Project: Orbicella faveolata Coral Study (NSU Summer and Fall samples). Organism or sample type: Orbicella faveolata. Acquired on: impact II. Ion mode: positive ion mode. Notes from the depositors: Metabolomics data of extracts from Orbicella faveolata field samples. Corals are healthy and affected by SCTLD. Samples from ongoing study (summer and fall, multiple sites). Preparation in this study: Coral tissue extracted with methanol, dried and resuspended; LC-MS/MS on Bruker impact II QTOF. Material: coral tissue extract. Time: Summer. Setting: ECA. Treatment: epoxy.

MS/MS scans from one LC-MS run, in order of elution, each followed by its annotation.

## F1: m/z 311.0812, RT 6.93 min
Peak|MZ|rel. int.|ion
1|92.0497|41|C6H6N+ from *c1ccc(N)cc1
2|108.0447|58|C6H6NO+
3|127.0507|4|C5H7N2O2+
4|154.0621|6|C6H8N3O2+ from *Nc1cc(OC)nc(OC)n1
5|156.0770|75|C6H10N3O2+ from *Nc1cc(OC)nc(OC)n1
6|173.0582|7|
7|311.0808|100|C12H15N4O4S+ precursor
Interpretation: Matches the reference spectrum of Sulfadimethoxine. Formula C12H14N4O4S, ion [M+H]+, structure COc1cc(NS(=O)(=O)c2ccc(N)cc2)nc(OC)n1. A positional isomer or stereoisomer could give the same spectrum. (Benzene and substituted derivatives)

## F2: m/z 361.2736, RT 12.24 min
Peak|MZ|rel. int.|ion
1|67.0548|8|C5H7+
2|79.0549|24|C6H7+
3|91.0546|29|C7H7+
4|95.0861|24|C7H11+
5|105.0703|18|C8H9+
6|119.0858|16|C9H11+
7|129.0551|13|C6H9O3+
8|133.1013|15|C10H13+
9|157.1018|5|C12H13+
10|203.1792|17|C15H23+
11|361.2731|100|C23H37O3+ precursor
Interpretation: Ion formula C23H37O3+; adduct and structure open. Confidence 1.00.

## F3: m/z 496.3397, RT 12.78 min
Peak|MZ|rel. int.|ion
1|71.0737|1|
2|86.0969|20|C5H12N+
3|104.1074|56|C5H14NO+
4|105.1107|3|
5|125.0001|16|C2H6O4P+
6|166.0631|5|C5H13NO3P+
7|184.0735|100|C5H15NO4P+
8|185.0768|6|
9|236.1501|3|
10|313.2740|3|
11|478.3300|2|
12|496.3389|54|C24H51NO7P+ precursor
Interpretation: Lipid: LPC 16:0 (C24H50NO7P, [M+H]+).

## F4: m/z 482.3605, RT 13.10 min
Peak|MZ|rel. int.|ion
1|71.0735|2|
2|86.0970|26|C5H12N+
3|98.9847|3|H4O4P+
4|104.1075|88|C5H14NO+
5|105.1107|6|
6|125.0003|28|C2H6O4P+
7|166.0632|11|C5H13NO3P+
8|184.0737|49|C5H15NO4P+
9|185.0771|3|
10|482.3603|100|C24H53NO6P+ precursor
Interpretation: [M+H]+ of LPC O-16:0, C24H52NO6P; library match, given at the level the spectrum supports. The spectrum gives chain length, not branching or attachment site. Class: ether lysophosphatidylcholine.

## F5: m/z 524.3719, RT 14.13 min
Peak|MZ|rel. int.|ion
1|86.0970|18|C5H12N+
2|104.1076|50|C5H14NO+
3|125.0003|14|C2H6O4P+
4|166.0633|4|C5H13NO3P+
5|184.0737|100|C5H15NO4P+
6|185.0770|5|
7|341.3050|3|
8|506.3611|1|
9|524.3704|43|C26H55NO7P+ precursor
Interpretation: Level 3: LPC 18:0 | C26H54NO7P | [M+H]+. The spectrum gives chain length, not branching or attachment site.

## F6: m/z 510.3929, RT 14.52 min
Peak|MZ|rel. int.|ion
1|71.0737|2|
2|86.0972|26|C5H12N+
3|98.9851|2|H4O4P+
4|104.1078|100|C5H14NO+
5|125.0004|26|C2H6O4P+
6|166.0634|9|C5H13NO3P+
7|184.0740|56|C5H15NO4P+
8|185.0773|3|
9|510.3918|74|C26H57NO6P+ precursor
Interpretation: C26H56NO6P, seen as [M+H]+: LPC O-18:0. (ether lysophosphatidylcholine)

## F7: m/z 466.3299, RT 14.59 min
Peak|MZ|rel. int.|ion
1|69.0704|1|
2|81.0704|1|
3|84.0813|11|C5H10N+
4|95.0858|2|
5|98.9850|5|H4O4P+
6|155.0110|10|C3H8O5P+
7|294.3156|90|C20H40N+
8|312.3260|21|C20H42NO+
9|392.2924|2|
10|423.2872|2|
11|448.3179|7|C23H47NO5P+
12|466.3284|100|C23H49NO6P+ precursor
Interpretation: Likely formula C23H48NO6P ([M+H]+, ion C23H49NO6P+). Likely class: Glycerophospholipids. Confidence 0.96.

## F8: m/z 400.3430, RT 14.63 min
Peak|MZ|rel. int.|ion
1|85.0290|100|C4H5O2+
2|86.0322|4|
3|136.0625|5|
4|400.3419|63|C23H46NO4+ precursor
Interpretation: Ion formula C23H46NO4+; adduct and structure open. Likely class: Fatty Acyls. Confidence 1.00.

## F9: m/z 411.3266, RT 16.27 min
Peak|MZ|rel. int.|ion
1|81.0700|3|
2|95.0860|7|C7H11+
3|123.1171|5|C9H15+
4|145.1022|7|C11H13+
5|173.0963|100|C12H13O+
6|175.1120|23|C12H15O+
7|191.1066|73|C12H15O2+
8|393.3139|16|
9|411.3251|47|C28H43O2+ precursor
Interpretation: Ion formula C28H43O2+; adduct and structure open. Likely class: Steroids and steroid derivatives. Confidence 1.00.

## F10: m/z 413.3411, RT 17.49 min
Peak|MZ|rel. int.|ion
1|95.0861|5|C7H11+
2|109.1011|3|
3|123.1173|2|
4|145.1016|6|C11H13+
5|158.0726|4|
6|173.0961|100|C12H13O+
7|175.1118|22|C12H15O+
8|187.1113|4|
9|191.1065|73|C12H15O2+
10|213.1276|4|C15H17O+
11|227.1433|3|
12|241.1584|4|C17H21O+
13|395.3299|16|
14|413.3399|48|C28H45O2+ precursor
Interpretation: Likely formula C28H44O2 ([M+H]+, ion C28H45O2+). Likely class: Steroids and steroid derivatives. Confidence 0.98.
Candidates for C28H44O2 [M+H]+, with the chance of each: CC(C)C(C)CCC(C)C1CCC2C3=C(CCC21C)C1(C)CCC(O)CC1=CC3=O (in silico) (20%) | other (80%)

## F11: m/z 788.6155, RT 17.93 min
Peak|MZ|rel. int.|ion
1|86.0969|4|
2|125.0000|3|
3|184.0736|100|C5H15NO4P+
4|344.3524|26|C21H46NO2+
5|788.6141|19|C44H87NO8P+ precursor
Interpretation: Likely formula C44H86NO8P ([M+H]+, ion C44H87NO8P+). Likely class: Glycerophospholipids. Confidence 0.97.

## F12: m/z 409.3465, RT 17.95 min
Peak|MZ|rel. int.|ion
1|81.0699|22|C6H9+
2|95.0859|24|C7H11+
3|109.1017|24|C8H13+
4|157.1015|30|C12H13+
5|159.1173|16|C12H15+
6|171.1162|15|
7|183.1176|20|C14H15+
8|185.1327|17|C14H17+
9|197.1329|26|C15H17+
10|199.1486|20|C15H19+
11|211.1483|29|C16H19+
12|213.1640|14|C16H21+
13|225.1638|22|C17H21+
14|253.1950|18|C19H25+
15|293.2258|14|
16|311.2365|21|C22H31O+
17|391.3359|31|C29H43+
18|409.3456|100|C29H45O+ precursor
Interpretation: Tentative composition C29H45O+. Likely class: Steroids and steroid derivatives. Confidence 0.81.

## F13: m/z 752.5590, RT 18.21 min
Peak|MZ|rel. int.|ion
1|67.0548|6|C5H7+
2|81.0700|20|C6H9+
3|95.0857|22|C7H11+
4|105.0705|16|C8H9+
5|121.1015|21|C9H13+
6|129.0551|12|C6H9O3+
7|133.1011|18|C10H13+
8|147.1169|8|C11H15+
9|157.1018|6|C12H13+
10|168.0786|11|C5H15NO3P+
11|184.0731|18|C5H15NO4P+
12|203.1792|18|C15H23+
13|294.3157|24|C20H40N+
14|307.3004|13|C21H39O+
15|361.2739|100|C23H37O3+
16|392.2927|57|C20H43NO4P+
17|611.5387|22|
18|752.5588|91|C43H79NO7P+ precursor
Interpretation: Ion formula C43H79NO7P+; adduct and structure open. Likely class: Glycerophospholipids. Confidence 1.00.

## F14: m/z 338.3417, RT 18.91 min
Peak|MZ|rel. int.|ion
1|69.0702|7|
2|81.0703|6|C6H9+
3|83.0859|13|C6H11+
4|93.0703|5|C7H9+
5|95.0858|8|C7H11+
6|97.1015|12|C7H13+
7|100.0760|7|C5H10NO+
8|107.0858|5|C8H11+
9|109.1014|5|C8H13+
10|111.1171|5|C8H15+
11|114.0916|6|C6H12NO+
12|121.1014|5|C9H13+
13|128.1072|3|C7H14NO+
14|135.1170|5|C10H15+
15|303.3044|9|C22H39+
16|321.3149|22|C22H41O+
17|322.3185|5|
18|338.3416|100|C22H44NO+ precursor
Interpretation: Lipid FA 22:1 amide (C22H43NO, [M+H]+), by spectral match. Belongs to fatty acid amide.

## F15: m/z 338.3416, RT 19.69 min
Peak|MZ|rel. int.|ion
1|69.0702|9|C5H9+
2|81.0704|8|C6H9+
3|83.0856|18|C6H11+
4|86.0604|4|C4H8NO+
5|95.0859|11|C7H11+
6|97.1013|16|C7H13+
7|100.0759|9|C5H10NO+
8|111.0803|6|C7H11O+
9|114.0915|8|C6H12NO+
10|125.0965|3|C8H13O+
11|135.1168|6|C10H15+
12|139.1120|3|C9H15O+
13|149.1325|3|C11H17+
14|163.1486|3|C12H19+
15|240.2315|2|
16|303.3047|7|C22H39+
17|321.3151|18|C22H41O+
18|338.3413|100|C22H44NO+ precursor
Interpretation: C22H43NO, [M+H]+: FA 22:1 amide or an isomer (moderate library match). Double-bond position and branching are not determined. Compound class: fatty acid amide.

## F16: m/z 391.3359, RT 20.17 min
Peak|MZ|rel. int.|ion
1|81.0702|39|C6H9+
2|95.0855|14|C7H11+
3|109.1012|12|C8H13+
4|123.1169|10|C9H15+
5|145.1015|10|C11H13+
6|157.1014|30|C12H13+
7|159.1166|8|C12H15+
8|183.1167|15|C14H15+
9|185.1325|8|C14H17+
10|197.1323|12|C15H17+
11|199.1477|7|
12|211.1485|13|C16H19+
13|213.1640|5|C16H21+
14|225.1638|10|C17H21+
15|237.1630|5|
16|253.1940|7|
17|293.2267|16|C22H29+
18|391.3354|100|C29H43+ precursor
Interpretation: Ion formula C29H43+; adduct and structure open. Likely class: Steroids and steroid derivatives. Confidence 0.98.

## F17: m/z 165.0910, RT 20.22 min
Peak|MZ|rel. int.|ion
1|79.0549|3|C6H7+
2|91.0541|5|C7H7+
3|103.0551|1|C8H7+
4|107.0494|11|C7H7O+
5|119.0857|6|C9H11+
6|122.0729|12|C8H10O+•
7|137.0963|19|C9H13O+
8|165.0911|100|C10H13O2+ precursor
Interpretation: Ion formula C10H13O2+; adduct and structure open. Confidence 1.00.

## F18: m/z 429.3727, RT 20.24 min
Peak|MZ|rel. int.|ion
1|81.0703|2|
2|85.1017|2|
3|95.0860|3|
4|109.1015|3|
5|135.0810|3|
6|137.0963|6|C9H13O+
7|149.0963|14|C10H13O+
8|163.1119|11|C11H15O+
9|165.0912|100|C10H13O2+
10|166.0947|10|
11|173.0960|3|
12|175.1122|2|
13|177.0913|14|C11H13O2+
14|179.1070|2|
15|191.1068|22|C12H15O2+
16|205.1226|11|C13H17O2+
17|219.1382|3|
18|429.3724|72|C29H49O2+ precursor
Interpretation: Ion formula C29H49O2+; adduct and structure open. Likely class: Prenol lipids. Confidence 0.98.
Candidates for C29H48O2 [M+H]+, with the chance of each: Cc1c(C)c2c(c(C)c1O)CCC(C)(C=CCC(C)CCCC(C)CCCC(C)C)O2 (26%) | other (74%)

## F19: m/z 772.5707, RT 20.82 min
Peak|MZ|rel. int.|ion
1|104.1075|90|C5H14NO+
2|132.1024|28|C6H14NO2+
3|184.0741|5|
4|772.5715|100|C46H78NO8+ precursor
Interpretation: Tentative composition C46H78NO8+.

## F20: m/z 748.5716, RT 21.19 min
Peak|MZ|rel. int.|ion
1|86.0967|3|
2|104.1074|100|C5H14NO+
3|105.1107|4|
4|132.1023|30|C6H14NO2+
5|178.1077|7|C7H16NO4+
6|184.0737|5|
7|472.3655|2|
8|492.3336|2|
9|746.6008|1|
10|748.5709|94|C44H78NO8+ precursor
Interpretation: Tentative composition C44H78NO8+.

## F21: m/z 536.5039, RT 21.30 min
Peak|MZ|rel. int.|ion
1|81.0698|3|
2|94.0657|12|C6H8N+
3|109.1011|3|
4|250.2533|8|C17H32N+
5|262.2527|100|C18H32N+
6|518.4916|50|
Interpretation: Likely formula C34H65NO3 ([M+H]+, ion C34H66NO3+). Likely class: Sphingolipids. Confidence 0.97.

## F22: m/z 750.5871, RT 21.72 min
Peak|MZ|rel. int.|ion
1|86.0971|4|
2|104.1075|100|C5H14NO+
3|105.1108|5|
4|132.1023|35|C6H14NO2+
5|178.1079|7|C7H16NO4+
6|361.2751|1|
7|472.3630|2|
8|494.3487|2|
9|750.5873|99|C44H80NO8+ precursor
Interpretation: Ion formula C44H80NO8+; adduct and structure open. Likely class: Glycerolipids. Confidence 0.99.

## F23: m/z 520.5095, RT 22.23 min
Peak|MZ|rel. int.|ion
1|82.0653|4|
2|137.0601|24|C8H9O2+
3|252.2695|9|C17H34N+
4|264.2687|100|C18H34N+
5|277.1797|32|
6|282.2795|10|C18H36NO+
7|520.5080|29|C34H66NO2+ precursor
Interpretation: [M+H-H2O]+ of Cer 18:1;O2/16:0, C34H67NO3 (rule-based lipid annotation). Double-bond positions are not determined.

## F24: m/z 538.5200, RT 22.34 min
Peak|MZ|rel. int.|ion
1|82.0657|4|
2|95.0858|2|
3|252.2692|11|C17H34N+
4|256.2641|2|
5|264.2688|100|C18H34N+
6|282.2790|13|C18H36NO+
7|502.4978|3|
8|520.5080|23|C34H66NO2+
Interpretation: Lipid: Cer 18:1;O2/16:0 (C34H67NO3, [M+H]+). Double-bond positions are not determined.

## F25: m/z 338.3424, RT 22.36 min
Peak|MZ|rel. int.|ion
1|69.0700|10|C5H9+
2|83.0857|20|C6H11+
3|95.0859|11|C7H11+
4|97.1021|20|C7H13+
5|111.0814|7|C7H11O+
6|121.1012|8|C9H13+
7|125.0967|5|C8H13O+
8|135.1171|6|C10H15+
9|321.3148|19|C22H41O+
10|338.3419|100|C22H44NO+ precursor
Interpretation: Ion formula C22H44NO+; adduct and structure open. Likely class: Fatty Acyls. Confidence 1.00.

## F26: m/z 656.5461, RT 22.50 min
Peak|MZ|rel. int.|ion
1|85.0288|4|
2|104.1070|2|
3|144.1025|11|C7H14NO2+
4|162.1126|4|C7H16NO3+
5|200.1286|2|
6|236.1493|77|C10H22NO5+
7|384.3471|2|
8|428.3373|22|C24H46NO5+
9|446.3477|100|C24H48NO6+
10|654.5640|2|
11|656.5436|69|C38H74NO7+ precursor
Interpretation: Level 3: DGTS 28:0 | C38H73NO7 | [M+H]+. Sum composition; the individual chains are not resolved.

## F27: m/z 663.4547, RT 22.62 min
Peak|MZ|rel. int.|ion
1|327.0792|3|
2|383.1407|20|C22H24O4P+
3|439.2037|62|C26H32O4P+
4|495.2662|92|C30H40O4P+
5|551.3285|14|C34H48O4P+
6|607.3900|21|
7|663.4527|100|C42H64O4P+ precursor
Interpretation: Ion formula C42H64O4P+; adduct and structure open. Likely class: Organic phosphoric acids and derivatives. Confidence 0.99.

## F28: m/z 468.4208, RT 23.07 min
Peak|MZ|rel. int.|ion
1|83.0860|13|C6H11+
2|97.1019|16|C7H13+
3|107.0859|2|C8H11+
4|123.1170|3|C9H15+
5|149.1339|2|C11H17+
6|468.4196|100|C32H54NO+ precursor
Interpretation: Formula C32H53NO ([M+H]+), rings plus double bonds: 7. No structure assigned.
